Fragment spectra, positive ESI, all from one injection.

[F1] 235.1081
235.1089 27 C12H15N2O3+ precursor
218.0823 9 C12H12NO3+
217.0983 6 C12H13N2O2+
199.1809 4
186.0547 5 C11H8NO2+
175.0872 100 C10H11N2O+
158.0605 19 C10H8NO+
157.0762 6 C10H9N2+
132.0447 4
130.0649 4
Result: C12H15N2O3+; most likely C12H14N2O3 as [M+H]+. No structure assigned. (p = 0.92). It comes off at 3.4 min.
Structure candidates for C12H14N2O3 [M+H]+, most likely first: COC(=O)C(N)CC1C(=O)Nc2ccccc21 (in silico): 0.15; COC(=O)CC1c2ccccc2NC(=O)C1N: 0.05; COC(=O)C1CC2c3ccccc3NOC2N1: 0.05; COC(=O)C1CC2(O)c3ccccc3NC2N1: 0.05; not listed: 0.70

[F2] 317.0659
317.0664 100 C16H13O7+ precursor
302.0429 50 C15H10O7+•
264.2216 4
257.9073 4
186.9751 6
175.0913 4
145.0320 4
130.9416 4
104.9316 4
54.9386 3
Result: The ion is C16H13O7+. (p = 0.98). It comes off at 5.0 min.

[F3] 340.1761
340.1776 73 C17H26NO6+ precursor
280.1559 100 C15H22NO4+
262.1454 16 C15H20NO3+
248.1285 21 C14H18NO3+
234.1520 12
220.1353 9
212.0934 8
203.1085 10
202.1237 9 C13H16NO+
193.1244 9
191.1082 12 C12H15O2+
175.1127 8 C12H15O+
161.0972 14 C11H13O+
155.1078 8 C9H15O2+
126.0557 8 C6H8NO2+
102.0554 12 C4H8NO2+
95.0856 20 C7H11+
88.0394 45 C3H6NO2+
Result: C17H26NO6+; most likely C17H25NO6 as [M+H]+. No structure assigned. (p = 0.76). It comes off at 4.9 min.

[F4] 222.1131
222.1136 100 C12H16NO3+ precursor
204.7875 4
204.1026 72 C12H14NO2+
184.2178 4
176.1077 25 C11H14NO+
79.9715 4
55.0735 4
Result: C12H16NO3+; most likely C12H15NO3 as [M+H]+. No structure assigned. (p = 0.83). It comes off at 3.0 min.

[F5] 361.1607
361.1617 100 C15H25N2O8+ precursor
346.1385 13 C14H22N2O8+•
331.1518 2 C14H23N2O7+
328.1277 12 C14H20N2O7+•
315.1211 2
301.1421 1
296.1013 4 C13H16N2O6+•
293.1143 2 C14H17N2O5+
286.1152 1
269.1140 11 C12H17N2O5+
268.1068 2 C12H16N2O5+•
244.1064 4 C10H16N2O5+•
194.0078 1
188.7728 1
169.0729 1
162.0810 1
66.0999 1
65.0395 1 C5H5+
Result: C15H25N2O8+; most likely C15H24N2O8 as [M+H]+. No structure assigned. (p = 0.92). It comes off at 0.9 min.

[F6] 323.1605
323.1607 5 C16H23N2O5+ precursor
306.1358 8
246.1132 9
186.0912 3
180.1025 52 C10H14NO2+
163.0755 8 C10H11O2+
144.0659 13 C6H10NO3+
121.0647 6 C8H9O+
120.0809 100 C8H10N+
116.0702 4 C5H10NO2+
84.0442 12
Result: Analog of 3-amino-4-((1-methoxy-1-oxo-3-phenylpropan-2-yl)amino)-2-oxobutanoic acid pentanoyl chloride (CCCCC(=O)NC(CNC(Cc1ccccc1)C(=O)OC)C(=O)C(=O)O); mass difference -56.0262, -C3H4O. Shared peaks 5, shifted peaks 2. Ion C16H23N2O5+, neutral C16H22N2O5. Treat the relationship as a lead only. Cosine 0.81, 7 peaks. It comes off at 4.9 min.

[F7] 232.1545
232.1555 12 C11H22NO4+ precursor
214.1446 30 C11H20NO3+
200.1288 11 C10H18NO3+
198.2001 4
187.2375 4
176.8658 4
167.1785 4
146.1180 71 C7H16NO2+
129.0913 18 C7H13O2+
117.1548 4
114.0915 100 C6H12NO+
87.0441 6 C4H7O2+
85.8884 4
74.0059 3
58.9964 3
55.9336 4
Result: The ion is C11H22NO4+. Likely class: Fatty Acyls. (p = 1.00). It comes off at 4.3 min.

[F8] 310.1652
310.1666 100 C16H24NO5+ precursor
268.1553 3 C14H22NO4+
261.1102 2
252.1237 19 C13H18NO4+
250.1445 27 C14H20NO3+
236.1284 2 C13H18NO3+
232.1331 3 C14H18NO2+
223.1331 4 C13H19O3+
220.0966 2 C12H14NO3+
218.1174 3 C13H16NO2+
208.1331 5 C12H18NO2+
200.0914 3 C9H14NO4+
192.1021 10 C11H14NO2+
191.1071 6 C12H15O2+
165.0917 12 C10H13O2+
160.0759 3 C10H10NO+
149.0964 6 C10H13O+
88.0394 27 C3H6NO2+
Result: The ion is C16H24NO5+. (p = 1.00). It comes off at 3.7 min.

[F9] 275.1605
258.1336 27 C12H20NO5+
214.1225 7
212.1300 17
210.8317 7
191.9220 6
187.8776 7
170.0220 7
146.1180 100 C7H16NO2+
130.0500 14 C5H8NO3+
108.1237 6
86.0964 91 C5H12N+
84.0441 15 C4H6NO+
79.9935 5
68.9634 5
Result: C12H23N2O5+; most likely C12H22N2O5 as [M+H]+. No structure assigned. (p = 0.98). It comes off at 4.1 min.
Structure candidates for C12H22N2O5 [M+H]+, most likely first: COC(=O)C(CC(C)C)NC(=O)CCC(N)C(=O)O (in silico): 0.23; not listed: 0.77

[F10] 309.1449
309.1471 39 C15H21N2O5+ precursor
301.8320 8
291.1377 15
287.9799 7
273.9242 8
252.7934 7
246.1131 7 C14H16NO3+
186.0928 13 C12H12NO+
180.9189 6
166.0868 63 C9H12NO2+
150.0776 29
144.0653 27 C6H10NO3+
121.0008 7
120.0811 100 C8H10N+
86.0845 7
84.0446 19 C4H6NO+
Result: C15H21N2O5+; most likely C15H20N2O5 as [M+H]+. No structure assigned. (p = 0.95). It comes off at 4.0 min.
Structure candidates for C15H20N2O5 [M+H]+, most likely first: COC(=O)C(N)CCC(=O)NC(Cc1ccccc1)C(=O)O (in silico): 0.16; not listed: 0.84

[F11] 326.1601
326.1609 39 C16H24NO6+ precursor
307.0978 5
294.1358 7
280.1552 100 C15H22NO4+
262.1448 11 C15H20NO3+
248.1278 11 C14H18NO3+
234.1494 11 C14H20NO2+
207.1388 16 C13H19O2+
206.1185 5 C12H16NO2+
203.1072 15 C13H15O2+
202.1233 10 C13H16NO+
175.1127 17 C12H15O+
166.0866 15 C9H12NO2+
161.0961 10 C11H13O+
146.0974 7 C10H12N+
140.0708 10 C7H10NO2+
133.1010 8 C10H13+
95.0853 12 C7H11+
Result: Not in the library, but it fragments like 3-Pyrrolidineacetic acid, 2-carboxy-4-[(1Z,3E,5R)-5-carboxy-1-methyl-1,3-hexadien-1-yl]-, (2S,3S,4S)- (CC(=CC=CC(C)C(=O)O)C1CNC(C(=O)O)C1CC(=O)O) offset by +14.0157 = +CH2. 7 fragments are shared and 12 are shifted. That gives C16H23NO6 ([M+H]+). The link is tentative. It comes off at 4.4 min.

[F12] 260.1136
260.1136 100 C11H18NO6+ precursor
245.0901 4 C10H15NO6+•
242.1028 5 C11H16NO5+
224.0927 8 C11H14NO4+
214.1082 32 C10H16NO4+
212.0923 5 C10H14NO4+
210.0764 4 C10H12NO4+
200.0925 8 C9H14NO4+
186.0768 6 C8H12NO4+
184.0970 2 C9H14NO3+
182.0820 11 C9H12NO3+
180.0655 3 C9H10NO3+
164.0708 2 C9H10NO2+
160.0973 7 C7H14NO3+
154.0867 6 C8H12NO2+
152.0714 12 C8H10NO2+
136.0759 2 C8H10NO+
125.0602 2 C7H9O2+
Result: C11H18NO6+; most likely C11H17NO6 as [M+H]+. No structure assigned. (p = 0.96). It comes off at 1.6 min.

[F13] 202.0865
202.0891 25 C12H12NO2+ precursor
174.0667 6
170.0606 9 C11H8NO+
160.0763 100 C10H10NO+
143.0735 3
Result: The ion is C12H12NO2+. (p = 1.00). It comes off at 4.3 min.

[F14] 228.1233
228.1234 85 C11H18NO4+ precursor
224.2552 3
196.0984 7
182.1183 100 C10H16NO2+
168.1022 12 C9H14NO2+
154.0869 6 C8H12NO2+
150.0916 7 C9H12NO+
139.9733 3
138.0552 3
122.0967 70 C8H12N+
101.1153 4
95.0855 7 C7H11+
Result: C11H18NO4+; most likely C11H17NO4 as [M+H]+. No structure assigned. (p = 0.90). It comes off at 3.3 min.
Structure candidates for C11H17NO4 [M+H]+, most likely first: C=C(C)C1CNC(C(=O)O)C1CC(=O)OC (in silico): 0.15; not listed: 0.85

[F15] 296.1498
296.1516 100 C15H22NO5+ precursor
278.1404 4 C15H20NO4+
254.1395 8 C13H20NO4+
250.1449 37 C14H20NO3+
238.1086 18 C12H16NO4+
232.1340 4 C14H18NO2+
223.1338 7 C13H19O3+
222.1145 3
208.1339 11 C12H18NO2+
206.0839 3
192.1034 9 C11H14NO2+
191.1073 11 C12H15O2+
190.1239 3 C12H16NO+
186.0772 3 C8H12NO4+
178.0874 4 C10H12NO2+
165.0916 20 C10H13O2+
160.0763 5 C10H10NO+
149.0967 14 C10H13O+
Result: C15H22NO5+; most likely C15H21NO5 as [M+H]+. No structure assigned. (p = 0.92). It comes off at 3.6 min.

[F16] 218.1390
218.1386 14 C10H20NO4+ precursor
200.1293 35 C10H18NO3+
172.1089 10
160.1391 6
142.0986 6
142.0141 6
132.1021 27 C6H14NO2+
120.0810 40 C8H10N+
114.0917 100 C6H12NO+
104.0524 6
82.0101 6
73.0303 6
Result: The ion is C10H20NO4+. (p = 1.00). It comes off at 3.2 min.

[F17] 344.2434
344.2461 55 C18H34NO5+ precursor
161.0803 4 C7H13O4+
128.1071 5 C7H14NO+
123.1171 21 C9H15+
119.0337 4
102.0915 100 C5H12NO+
101.0232 3
84.0804 4
Result: C18H34NO5+; most likely C18H33NO5 as [M+H]+. No structure assigned. (p = 0.95). It comes off at 5.2 min.
Structure candidates for C18H33NO5 [M+H]+, most likely first: CCCOC(=O)CCC(=O)OC1CC(C)(C)N(CCO)C(C)(C)C1 (in silico): 0.07; CC(C)OC(=O)CCC(=O)OC1CC(C)(C)N(CCO)C(C)(C)C1 (in silico): 0.04; not listed: 0.89

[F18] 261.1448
261.1468 9 C11H21N2O5+ precursor
244.1173 29
243.1138 13
234.7909 5
198.1131 34 C10H16NO3+
132.1022 100 C6H14NO2+
130.0507 25 C5H8NO3+
92.9669 5
86.0964 80 C5H12N+
84.0444 34 C4H6NO+
83.1130 6
80.0325 6
Result: Neutral formula C11H20N2O5 ([M+H]+); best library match gamma-Glutamylleucine, SMILES CC(C)CC(NC(=O)CCC(N)C(=O)O)C(=O)O. Isomers are not excluded. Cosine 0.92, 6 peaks. It comes off at 3.1 min.

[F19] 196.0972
196.0977 11 C10H14NO3+ precursor
179.0709 28 C10H11O3+
147.0447 8 C9H7O2+
144.9979 5
137.0602 35 C8H9O2+
136.0761 100 C8H10NO+ tyrosine immonium
119.0497 12 C8H7O+
Result: Neutral formula C10H13NO3 ([M+H]+); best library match Tyrosine methyl ester, SMILES COC(=O)C(N)Cc1ccc(O)cc1. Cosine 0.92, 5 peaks. It comes off at 2.6 min.

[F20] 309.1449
309.1480 18 C15H21N2O5+ precursor
292.1216 9
264.8472 6
232.1005 8
217.8740 5
195.7884 7
180.1027 66 C10H14NO2+
169.1346 5 C9H17N2O+
163.0763 10 C10H11O2+
158.1605 4
145.0651 4 C10H9O+
130.0502 7 C5H8NO3+
121.0654 8 C8H9O+
120.0811 100 C8H10N+
94.8893 4
94.8839 5
84.0447 8 C4H6NO+
74.9976 5
Result: C15H21N2O5+; most likely C15H20N2O5 as [M+H]+. No structure assigned. (p = 0.97). It comes off at 4.4 min.
Structure candidates for C15H20N2O5 [M+H]+, most likely first: COC(=O)C(Cc1ccccc1)NC(=O)CCC(N)C(=O)O (in silico): 0.23; not listed: 0.77

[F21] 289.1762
272.1502 27 C13H22NO5+
259.7480 4
257.1309 10
237.9519 4
212.2175 5
212.1294 21 C11H18NO3+
189.8460 5
184.1342 5 C10H18NO2+
180.1948 4
146.1179 98 C7H16NO2+
144.0660 33 C6H10NO3+
116.0710 9 C5H10NO2+
105.1423 4
92.9126 4
86.0965 100 C5H12N+
84.0444 28 C4H6NO+
66.8817 5
51.9084 4
Result: C13H25N2O5+; most likely C13H24N2O5 as [M+H]+. No structure assigned. (p = 0.98). It comes off at 4.6 min.
Structure candidates for C13H24N2O5 [M+H]+, most likely first: COC(=O)C(N)CCC(=O)NC(CC(C)C)C(=O)OC (in silico): 0.13; not listed: 0.87

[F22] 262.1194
262.1197 100 C13H16N3O3+ precursor
244.1088 1 C13H14N3O2+
234.1247 21 C12H16N3O2+
220.0726 17 C10H10N3O3+
217.0981 20 C12H13N2O2+
216.1143 3 C12H14N3O+
202.0620 3 C10H8N3O2+
173.1081 2 C11H13N2+
149.0351 1
86.0965 2 C5H12N+
Result: C13H15N3O3, seen as [M+H]+. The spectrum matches Imazapyr, CC(C)C1(C)N=C(c2ncccc2C(=O)O)NC1=O (MSI level 2). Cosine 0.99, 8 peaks. It comes off at 4.3 min.

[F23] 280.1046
280.1042 100 C11H14N5O4+ precursor
262.1469 2
262.1084 4
248.0763 13
240.1460 2
220.0837 68 C9H10N5O2+
216.0524 3 C9H6N5O2+
206.0677 19 C8H8N5O2+
188.0575 68 C8H6N5O+
174.9449 2
145.0503 4 C6H9O4+
136.0623 33 C5H6N5+
113.0232 9 C5H5O3+
Result: C11H14N5O4+; most likely C11H13N5O4 as [M+H]+. No structure assigned. (p = 0.96). It comes off at 3.6 min.
Structure candidates for C11H13N5O4 [M+H]+, most likely first: COC(=O)CC(Nc1ncnc2nc[nH]c12)C(=O)OC (in silico): 0.17; not listed: 0.83

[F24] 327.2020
327.1982 17
316.9188 6
273.8812 7
245.0770 5
227.7501 4
218.0159 4
187.1482 4
177.1126 10 C8H17O4+ from *CCOCCOCCOCCO
174.9151 4
139.0771 4
133.0864 67 C6H13O3+ from *CCOCCOCCO
89.0597 100 C4H9O2+ from *CCOCCO
57.0626 3
50.9824 3
Result: Best structure, with high confidence: heptaethylene glycol, OCCOCCOCCOCCOCCOCCOCCO (C14H30O8, [M+H]+). (p = 0.95). It comes off at 3.5 min.
Structure candidates for C14H30O8 [M+H]+, most likely first: heptaethylene glycol, OCCOCCOCCOCCOCCOCCOCCO: 0.95; not listed: 0.05

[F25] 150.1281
150.1283 84 C10H16N+ precursor
119.0859 100 C9H11+
91.0543 91 C7H7+
Result: The ion is C10H16N+. Likely class: Benzene and substituted derivatives. (p = 1.00). It comes off at 3.7 min.

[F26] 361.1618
361.1616 100 C15H25N2O8+ precursor
346.1380 11 C14H22N2O8+•
343.1526 1
331.1498 3 C14H23N2O7+
328.1277 11 C14H20N2O7+•
316.1280 1 C13H20N2O7+•
315.1199 2 C13H19N2O7+
301.1424 1
297.1085 1 C13H17N2O6+
296.1008 4 C13H16N2O6+•
293.1144 2 C14H17N2O5+
287.1250 2 C12H19N2O6+
286.1179 1
269.1141 11 C12H17N2O5+
268.1058 2 C12H16N2O5+•
245.0914 1
244.1063 5 C10H16N2O5+•
184.0854 1
Result: C15H25N2O8+; most likely C15H24N2O8 as [M+H]+. No structure assigned. Likely class: Carboxylic acids and derivatives. (p = 0.96). It comes off at 1.3 min.

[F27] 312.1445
312.1452 48 C15H22NO6+ precursor
295.8670 5
294.1340 10 C15H20NO5+
266.1395 100 C14H20NO4+
248.1284 20 C14H18NO3+
220.1332 14 C13H18NO2+
203.1074 7 C13H15O2+
193.1228 19 C12H17O2+
191.1063 8 C12H15O2+
175.1119 5 C12H15O+
161.0952 12
152.0706 8 C8H10NO2+
114.0539 6
98.0354 4
95.0851 9 C7H11+
83.0361 4
79.0341 5
68.9450 5
Result: Formula C15H21NO6, ion [M+H]+. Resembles 3-Pyrrolidineacetic acid, 2-carboxy-4-[(1Z,3E,5R)-5-carboxy-1-methyl-1,3-hexadien-1-yl]-, (2S,3S,4S)- (CC(=CC=CC(C)C(=O)O)C1CNC(C(=O)O)C1CC(=O)O) but not peak for peak; possibly an isomer. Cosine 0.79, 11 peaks. It comes off at 3.7 min.

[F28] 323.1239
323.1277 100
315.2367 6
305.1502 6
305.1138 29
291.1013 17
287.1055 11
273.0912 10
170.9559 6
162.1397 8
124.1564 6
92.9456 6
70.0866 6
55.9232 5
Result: No confident match or formula. It comes off at 3.2 min.

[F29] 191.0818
191.0825 100 C10H11N2O2+ precursor
173.0717 18 C10H9N2O+
167.9771 11
147.0557 30 C8H7N2O+
139.9829 4
105.9635 1
60.0156 1
Result: The ion is C10H11N2O2+. (p = 1.00). It comes off at 4.0 min.
Structure candidates for C10H10N2O2 [M+H]+, most likely first: 3-(2-Hydroxyethyl)quinazolin-4(3H)-one, O=c1c2ccccc2ncn1CCO: 0.10; not listed: 0.90

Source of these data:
Listed for the study as a whole: Synechococcus, environmental samples
Instrument: LTQ Orbitrap Elite
Preparation in this study: Solid-phase extraction (PPL) of dissolved organic matter; LC-MS/MS on LTQ Orbitrap Elite in positive mode.
Method: LTQ Orbitrap Elite, positive mode, MS2
Material: algal extract
Data set: DOM Interlab-LC-MS 2021 Lab 04
Accession: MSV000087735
